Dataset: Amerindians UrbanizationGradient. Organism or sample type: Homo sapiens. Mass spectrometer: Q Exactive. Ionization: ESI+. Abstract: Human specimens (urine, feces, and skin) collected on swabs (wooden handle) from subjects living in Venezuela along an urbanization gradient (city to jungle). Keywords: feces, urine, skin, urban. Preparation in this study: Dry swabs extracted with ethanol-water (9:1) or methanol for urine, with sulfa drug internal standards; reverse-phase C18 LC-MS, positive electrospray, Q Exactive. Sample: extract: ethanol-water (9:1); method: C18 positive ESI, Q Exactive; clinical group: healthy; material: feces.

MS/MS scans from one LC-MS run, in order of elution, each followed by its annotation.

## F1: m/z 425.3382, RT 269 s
407.327	999	C24H43N2O3+ (loss of H2O)
114.091	864	C6H12NO+
131.118	739	C6H15N2O+
259.206	658
157.097	533	C7H13N2O2+
389.316	439	C24H41N2O2+ (loss of 2 H2O)
115.087	430	C5H11N2O+
119.086	205	C9H11+
147.081	202	C10H11O+
231.211	178	C17H27+
249.221	172	C17H29O+
81.070	170	C6H9+
72.081	161	C4H10N+
95.086	151	C7H11+
Call: Best ion formula, uncertain: C24H45N2O4+.

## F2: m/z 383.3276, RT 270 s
383.328	999	C22H43N2O3+ (precursor)
72.081	462	C4H10N+
366.300	267	C22H40NO3+ (loss of NH3)
81.070	185	C6H9+
365.317	155	C22H41N2O2+ (loss of H2O)
348.291	140	C22H38NO2+ (loss of H2O + NH3)
95.086	107	C7H11+
109.101	85	C8H13+
73.065	75	C4H9O+
267.232	72	C17H31O2+
121.101	69
135.117	65	C10H15+
107.086	64	C8H11+
93.070	63	C7H9+
Call: C22H43N2O3+; most likely C22H42N2O3 as [M+H]+. No structure assigned.

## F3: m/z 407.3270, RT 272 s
114.091	999	C6H12NO+
131.118	619	C6H15N2O+
72.081	217	C4H10N+
259.206	195	C18H27O+
348.290	132	C22H38NO2+ (loss of C2H5NO)
157.097	125	C7H13N2O2+
115.087	115	C5H11N2O+
407.328	101	C24H43N2O3+ (precursor)
365.317	72	C22H41N2O2+ (loss of C2H2O)
95.086	71	C7H11+
81.070	70	C6H9+
231.211	62	C17H27+
133.101	53
70.065	53	C4H8N+
Call: Composition C24H43N2O3+; not identified further. May be an in-source fragment of F1.

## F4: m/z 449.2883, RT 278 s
81.070	999	C6H9+
99.081	626	C6H11O+
95.086	533	C7H11+
449.288	487	C26H41O6+ (precursor)
133.101	476
135.117	460	C10H15+
93.070	457	C7H9+
119.086	370	C9H11+
107.086	368	C8H11+
147.117	321	C11H15+
159.117	321	C12H15+
145.101	319	C11H13+
105.070	318	C8H9+
121.101	308
Call: Composition C26H41O6+; not identified further.

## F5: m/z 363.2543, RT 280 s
327.232	999	C22H31O2+ (loss of 2 H2O)
95.086	996	C7H11+
81.070	833	C6H9+
107.086	694	C8H11+
345.243	675	C22H33O3+ (loss of H2O)
93.070	615	C7H9+
133.101	613
109.101	599	C8H13+
363.254	555	C22H35O4+ (precursor)
121.101	541
119.086	525	C9H11+
147.117	489	C11H15+
69.070	468	C5H9+
105.070	461	C8H9+
Call: Composition C22H35O4+; not identified further.

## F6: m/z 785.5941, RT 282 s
357.279	999	C24H37O2+
339.269	129	C24H35O+
358.283	107
135.117	100	C10H15+
147.117	89	C11H15+
161.133	69	C12H17+
215.180	69	C16H23+
175.148	68	C13H19+
121.101	65
149.133	65	C11H17+
261.185	57	C17H25O2+
243.211	57	C18H27+
109.101	57	C8H13+
201.164	56	C15H21+
Call: Composition C48H81O8+; not identified further. Likely class: Steroids and steroid derivatives.
Candidates for C24H40O4 [2M+H]+, with the chance of each: Deoxycholic acid, CC(CCC(=O)O)C1CCC2C3CCC4CC(O)CCC4(C)C3CC(O)C12C 30%; ChenoDeoxyCholic acid, CC(CCC(=O)O)C1CCC2C3C(O)CC4CC(O)CCC4(C)C3CCC12C 13%; Hyodeoxycholic acid, CC(CCC(=O)O)C1CCC2C3CC(O)C4CC(O)CCC4(C)C3CCC12C 5%; CC(CCC(=O)O)C1CCC2C3CCC4CC(O)CCC4(C)C3C(O)CC12C 4%; 1beta,3alpha-Dihydroxy-5beta-cholan-24-oic Acid, CC(CCC(=O)O)C1CCC2C3CCC4CC(O)CC(O)C4(C)C3CCC12C 3%; something else 45%

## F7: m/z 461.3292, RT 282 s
81.070	999	C6H9+
95.086	933	C7H11+
93.070	545	C7H9+
107.086	519	C8H11+
149.096	508	C10H13O+
109.101	493	C8H13+
133.101	487
443.318	485	C28H43O4+ (loss of H2O)
69.070	476	C5H9+
119.086	469	C9H11+
121.101	458
424.306	454
67.055	437	C5H7+
425.308	436	C28H41O3+ (loss of 2 H2O)
Call: Composition C28H45O5+; not identified further.

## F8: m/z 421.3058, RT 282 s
403.296	999	C24H39N2O3+ (loss of H2O)
114.091	730	C6H12NO+
131.118	286	C6H15N2O+
344.259	204	C22H34NO2+ (loss of C2H7NO2)
273.185	177	C18H25O2+
245.190	173	C17H25O+
147.081	173	C10H11O+
72.081	167	C4H10N+
81.070	166	C6H9+
255.174	164
175.075	155	C11H11O2+
67.055	147	C5H7+
163.075	112	C10H11O2+
70.065	106	C4H8N+
Call: C24H41N2O4+; most likely C24H40N2O4 as [M+H]+. No structure assigned.

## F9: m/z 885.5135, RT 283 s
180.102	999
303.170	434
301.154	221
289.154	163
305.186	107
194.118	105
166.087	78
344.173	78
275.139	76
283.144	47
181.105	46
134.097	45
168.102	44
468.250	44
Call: Not annotated.

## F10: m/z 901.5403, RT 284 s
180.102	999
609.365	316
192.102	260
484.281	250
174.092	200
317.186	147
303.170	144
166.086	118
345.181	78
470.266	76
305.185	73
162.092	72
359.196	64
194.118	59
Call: Unknown.

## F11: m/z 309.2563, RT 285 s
309.257	999	C23H33+ (precursor)
145.101	509	C11H13+
149.133	188	C11H17+
201.164	104	C15H21+
215.180	97	C16H23+ (loss of C7H10)
199.148	96	C15H19+
147.117	76	C11H15+
227.180	73	C17H23+ (loss of C6H10)
213.164	73	C16H21+ (loss of C7H12)
161.133	70	C12H17+
107.086	67	C8H11+
159.117	59	C12H15+
81.070	51	C6H9+
95.086	51	C7H11+
Call: Composition C23H33+; not identified further. May be an in-source fragment.

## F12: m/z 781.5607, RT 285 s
309.257	999	C23H33+
373.274	812	C24H37O3+
355.264	734	C24H35O2+
145.101	322	C11H13+
337.252	249	C24H33O+
391.285	234	C24H39O4+
149.133	132	C11H17+
215.180	102	C16H23+
310.261	76
319.242	74	C24H31+
199.148	66	C15H19+
201.164	60	C15H21+
245.154	56	C16H21O2+
213.164	55	C16H21+
Call: Composition C48H77O8+; not identified further. Likely class: Steroids and steroid derivatives.

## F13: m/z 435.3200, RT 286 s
417.310	999	C25H41N2O3+ (loss of H2O)
128.107	494	C7H14NO+
81.070	440	C6H9+
107.086	298	C8H11+
95.086	285	C7H11+
67.055	270	C5H7+
109.101	257	C8H13+
145.134	233	C7H17N2O+
344.259	220	C22H34NO2+ (loss of C3H9NO2)
93.070	210	C7H9+
147.081	210	C10H11O+
69.070	209	C5H9+
273.185	203	C18H25O2+
72.081	202	C4H10N+
Call: C25H43N2O4+ fits the precursor and fragments; [M+H]+ of C25H42N2O4. Structure not assigned.

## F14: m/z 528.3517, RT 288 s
81.070	999	C6H9+
95.086	918	C7H11+
217.123	760	C14H17O2+
93.070	680	C7H9+
107.086	649	C8H11+
109.101	596	C8H13+
219.138	580	C14H19O2+
121.101	569
67.055	531	C5H7+
147.117	521	C11H15+
235.133	518	C14H19O3+
119.086	505	C9H11+
133.101	471
171.117	467	C13H15+
Call: Composition C28H50NO8+; not identified further.

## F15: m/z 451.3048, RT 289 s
81.070	999	C6H9+
99.081	730	C6H11O+
95.086	459	C7H11+
93.070	440	C7H9+
135.117	376	C10H15+
133.101	366
107.086	342	C8H11+
69.070	288	C5H9+
119.086	284	C9H11+
415.284	278	C26H39O4+ (loss of 2 H2O)
159.117	273	C12H15+
105.070	266	C8H9+
79.054	261	C6H7+
145.101	256	C11H13+
Call: Composition C26H43O6+; not identified further.

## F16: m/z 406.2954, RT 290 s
371.259	999	C24H35O3+ (loss of H2O + NH3)
325.253	690	C23H33O+ (loss of CH7NO3)
147.117	309	C11H15+
353.248	200	C24H33O2+ (loss of 2 H2O + NH3)
389.269	162	C24H37O4+ (loss of NH3)
145.101	112	C11H13+
335.237	88	C24H31O+ (loss of H9NO3)
307.242	82	C23H31+ (loss of CH9NO4)
372.262	69
161.133	58	C12H17+
165.128	55	C11H17O+
326.256	53
213.164	50	C16H21+
95.086	45	C7H11+
Call: Composition C24H40NO4+; not identified further. Likely class: Steroids and steroid derivatives.

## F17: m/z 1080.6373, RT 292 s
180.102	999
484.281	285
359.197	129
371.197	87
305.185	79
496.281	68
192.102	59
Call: Not annotated.

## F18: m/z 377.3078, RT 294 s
341.284	999	C24H37O+ (loss of 2 H2O)
85.065	932	C5H9O+
95.086	579	C7H11+
359.296	570	C24H39O2+ (loss of H2O)
358.282	560
81.070	529	C6H9+
215.180	526	C16H23+
121.101	435
107.086	423	C8H11+
99.081	418	C6H11O+
135.117	382	C10H15+
377.311	381
93.070	377	C7H9+
109.101	369	C8H13+
Call: Composition C24H41O3+; not identified further. Likely class: Steroids and steroid derivatives.
Candidates for C24H40O3 [M+H]+, with the chance of each: CC(CCCO)C1CCC2=C3CCC4CC(O)CCC4(C)C3CC(O)C21C 15%; something else 85%

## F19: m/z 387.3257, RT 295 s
95.086	999	C7H11+
81.070	970	C6H9+
125.096	798	C8H13O+
93.070	771	C7H9+
107.086	718	C8H11+
109.101	715	C8H13+
189.112	706
97.101	673	C7H13+
121.101	645
149.096	642	C10H13O+
135.117	620	C10H15+
387.328	619	C26H43O2+ (precursor)
149.133	525	C11H17+
83.086	516	C6H11+
Call: Composition C26H43O2+; not identified further. Likely class: Steroids and steroid derivatives.

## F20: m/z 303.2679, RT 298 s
285.257	999	C21H33+ (loss of H2O)
135.117	662	C10H15+
95.086	554	C7H11+
180.102	427
81.070	424	C6H9+
109.101	396	C8H13+
149.133	392	C11H17+
189.164	363	C14H21+
175.148	340	C13H19+
121.101	305
161.133	295	C12H17+
203.180	271	C15H23+
107.086	226	C8H11+
147.117	198	C11H15+
Call: Composition C21H35O+; not identified further.
Candidates, with the chance of each: pregnanediol, CC(O)C1CCC2C3CCC4CC(O)CCC4(C)C3CCC12C as [M+H-H2O]+ 11%; 5alpha-Pregnan-20-one, CC(=O)C1CCC2C3CCC4CCCCC4(C)C3CCC12C as [M+H]+ 8%; CC12CCCCC1=CCC1C2CCC2(C)C(CCO)CCC12 as [M+H]+ 6%; 3beta-Hydroxypregn-5-ene, CCC1CCC2C3CC=C4CC(O)CCC4(C)C3CCC12C as [M+H]+ 4%; something else 71%

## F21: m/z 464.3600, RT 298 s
446.348	999	C24H48NO6+ (loss of H2O)
428.337	653	C24H46NO5+ (loss of 2 H2O)
464.358	447	C24H50NO7+ (precursor)
326.305	445	C20H40NO2+
95.086	385	C7H11+
81.070	339	C6H9+
149.096	335	C10H13O+
308.294	284
284.294	283	C18H38NO+
410.326	232	C24H44NO4+ (loss of 3 H2O)
97.029	228	C5H5O2+
60.045	215	C2H6NO+
109.101	195	C8H13+
69.070	189	C5H9+
Call: C24H50NO7+; most likely C24H49NO7 as [M+H]+. No structure assigned.

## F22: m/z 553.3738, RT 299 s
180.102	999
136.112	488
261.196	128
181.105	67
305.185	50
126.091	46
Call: Unassigned.

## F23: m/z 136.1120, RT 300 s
136.112	999	C9H14N+ (precursor)
121.089	156
93.070	84	C7H9+ (loss of C2H5N)
107.086	68	C8H11+ (loss of CH3N)
79.054	51	C6H7+ (loss of C3H7N)
81.070	47	C6H9+ (loss of C3H5N)
91.054	43	C7H7+ (loss of C2H7N)
95.086	35	C7H11+ (loss of C2H3N)
67.055	29	C5H7+ (loss of C4H7N)
109.065	15
108.089	13
119.086	12	C9H11+ (loss of NH3)
120.081	11	C8H10N+ (loss of CH4)
95.049	10
Call: Composition C9H14N+; not identified further.

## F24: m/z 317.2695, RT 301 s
95.086	999	C7H11+
57.070	848	C4H9+
71.086	778	C5H11+
69.070	746	C5H9+
81.070	731	C6H9+
97.101	723	C7H13+
83.086	688	C6H11+
299.258	591
109.101	579	C8H13+
85.101	489
111.117	364
67.055	320	C5H7+
123.117	315
245.226	252
Call: Level 3: C18H36O4 | [M+H]+ | 9,10-Dihydroxystearic acid or isomer | CCCCCCCCC(O)C(O)CCCCCCCC(=O)O Lipid shorthand: FA 18:0;O2. The spectrum does not place double bonds or branches. Belongs to Fatty Acyls.

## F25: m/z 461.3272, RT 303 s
151.075	999	C9H11O2+
81.070	467	C6H9+
221.117	326	C13H17O3+
95.086	325	C7H11+
133.101	308
93.070	262	C7H9+
69.070	258	C5H9+
109.101	258	C8H13+
149.096	256	C10H13O+
121.101	255
119.086	246	C9H11+
443.315	241	C28H43O4+ (loss of H2O)
99.080	237	C6H11O+
135.117	225	C10H15+
Call: C28H45O5+; most likely C28H44O5 as [M+H]+. No structure assigned. Likely class: Prenol lipids.

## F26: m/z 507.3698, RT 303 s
81.070	999	C6H9+
95.086	988	C7H11+
93.070	543	C7H9+
121.101	542
109.101	521	C8H13+
69.070	512	C5H9+
107.086	499	C8H11+
67.055	499	C5H7+
135.117	453	C10H15+
119.086	447	C9H11+
133.101	446
99.080	388	C6H11O+
79.054	350	C6H7+
105.070	339	C8H9+
Call: Composition C30H51O6+; not identified further.

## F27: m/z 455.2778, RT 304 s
155.010	999	C3H8O5P+
98.984	420	H4O4P+
313.273	166	C19H37O3+
173.021	145	C3H10O6P+
229.047	132	C6H14O7P+
83.086	89	C6H11+
97.101	88	C7H13+
95.086	87	C7H11+
57.070	85	C4H9+
69.070	81	C5H9+
81.070	79	C6H9+
71.086	76	C5H11+
57.034	64	C3H5O+
314.277	64
Call: C21H44O8P+; most likely C21H43O8P as [M+H]+. No structure assigned. Likely class: Glycerophospholipids.

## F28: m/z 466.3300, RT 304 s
104.107	999	C5H14NO+
466.329	587	C23H49NO6P+ (precursor)
86.097	460	C5H12N+
184.073	303	C5H15NO4P+
125.000	258	C2H6O4P+
181.026	191	C5H10O5P+
240.100	124	C8H19NO5P+
325.274	94	C20H37O3+
60.081	76	C3H10N+
95.086	69	C7H11+
81.070	64	C6H9+
155.010	47	C3H8O5P+
69.070	46	C5H9+
93.070	45	C7H9+
Call: Lipid LPC O-15:1 (C23H48NO6P, [M+H]+); chains and positions are not fixed.

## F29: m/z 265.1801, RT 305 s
265.180	999	C16H25O3+ (precursor)
165.091	336
81.070	334	C6H9+
205.159	311
247.169	299	C16H23O2+ (loss of H2O)
151.112	275	C10H15O+
95.086	272	C7H11+
147.081	265
149.096	260	C10H13O+
67.055	188	C5H7+
107.086	185	C8H11+
93.070	181	C7H9+
71.086	167	C5H11+
119.086	161	C9H11+
Call: Level 3: related to FA 18:3;O, with -C2H6 (-30.0470 Da). Ion C16H25O3+, neutral C16H24O3. Treat the relationship as a lead only.

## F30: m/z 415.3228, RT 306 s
415.322	999	C27H43O3+ (precursor)
95.086	437	C7H11+
81.070	390	C6H9+
109.101	351	C8H13+
135.117	331	C10H15+
121.101	286
149.133	283	C11H17+
161.133	277	C12H17+
147.117	275	C11H15+
107.086	258	C8H11+
215.180	248	C16H23+
119.086	211	C9H11+
133.101	209
101.060	207	C5H9O2+
Call: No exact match. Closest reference: ChenoDeoxyCholic acid, CC(CCC(=O)O)C1CCC2C3C(O)CC4CC(O)CCC4(C)C3CCC12C ([M+H-2H2O]+ 357.2788), shifted by +58.0419 (+C3H6O). Ion formula C27H43O3+. The link is tentative.

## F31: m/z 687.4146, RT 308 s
196.133	999	C11H18NO2+
86.097	919	C5H12N+
214.144	672	C11H20NO3+
186.149	358	C10H20NO2+
244.118	105	C11H18NO5+
168.138	70	C10H18NO+
116.071	58	C5H10NO2+
344.171	44	C16H26NO7+
197.137	42
Call: C33H59N4O11+; most likely C33H55N3O11 as [M+NH4]+. No structure assigned. Likely class: Peptidomimetics.
Candidates for C33H55N3O11 [M+NH4]+, with the chance of each: CC(C)C1OC(=O)C(C(C)C)N(C)C(=O)C(C(C)C)OC(=O)C(C(C)C(=O)O)N(C)C(=O)C(C(C)C)OC(=O)C(C(C)C)N(C)C1=O (in silico) 20%; CC(C)C1OC(=O)C(C(C)C)N(C)C(=O)C(C(C)C)OC(=O)C(C(C)C)N(C)C(=O)C(C(C)C(=O)O)OC(=O)C(C(C)C)N(C)C1=O (in silico) 3%; something else 77%

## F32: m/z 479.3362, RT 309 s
165.091	999	C10H13O2+
81.070	971	C6H9+
95.086	880	C7H11+
339.290	639	C21H39O3+
93.070	571	C7H9+
107.086	483	C8H11+
99.080	468	C6H11O+
109.101	441	C8H13+
121.101	435
69.070	419	C5H9+
119.086	407	C9H11+
149.096	404	C10H13O+
133.101	397
67.055	389	C5H7+
Call: C28H47O6+; most likely C28H46O6 as [M+H]+. No structure assigned.

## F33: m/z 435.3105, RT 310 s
81.070	999	C6H9+
135.117	842	C10H15+
137.060	802	C8H9O2+
93.070	744	C7H9+
95.086	620	C7H11+
107.086	490	C8H11+
133.101	423
109.065	397	C7H9O+
109.101	392	C8H13+
79.054	374	C6H7+
177.127	343	C12H17O+
121.101	340
69.070	338	C5H9+
67.055	329	C5H7+
Call: Best ion formula, uncertain: C26H43O5+.
